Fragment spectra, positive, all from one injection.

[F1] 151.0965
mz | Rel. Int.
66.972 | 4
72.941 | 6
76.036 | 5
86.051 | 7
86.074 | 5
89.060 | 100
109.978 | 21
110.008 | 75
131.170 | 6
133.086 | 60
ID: C6H15O4+; most likely C6H14O4 as [M+H]+. No structure assigned. Confidence 0.97.
Annotated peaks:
- 89.060 C4H9O2+ (C2H6O2 lost)
- 133.086 C6H13O3+ (H2O lost)
Chance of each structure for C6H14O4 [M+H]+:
- Triethylene glycol, OCCOCCOCCO (0.49)
- 2-methylpentane-1,2,3,4-tetrol, CC(O)C(O)C(C)(O)CO (in silico) (0.03)
- other (0.48)

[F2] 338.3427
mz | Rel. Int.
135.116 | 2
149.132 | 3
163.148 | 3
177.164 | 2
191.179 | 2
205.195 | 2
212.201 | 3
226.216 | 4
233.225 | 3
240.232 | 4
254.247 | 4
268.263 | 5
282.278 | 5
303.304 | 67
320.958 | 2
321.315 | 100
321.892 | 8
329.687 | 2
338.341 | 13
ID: Ion formula C22H44NO+; adduct and structure open. Confidence 1.00.
Annotated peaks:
- 226.216 C14H28NO+ (C8H16 lost)
- 240.232 C15H30NO+ (C7H14 lost)
- 254.247 C16H32NO+ (C6H12 lost)
- 268.263 C17H34NO+ (C5H10 lost)
- 282.278 C18H36NO+ (C4H8 lost)
- 303.304 C22H39+ (H2O + NH3 lost)
- 321.315 C22H41O+ (NH3 lost)
- 338.341 precursor

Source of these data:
Mass spectrometer: LTQ Orbitrap Discovery (Thermo Scientific)
Material: standard: Glutamine
Run type: standard
Dataset: MetaboLights MTBLS20 - GNPS Annotation of the human adult urinary metabolome and metabolite identification using ultra high performance liquid chromatography coupled to a LTQ-Orbitrap mass spectrometer
Keywords: Homo sapiens
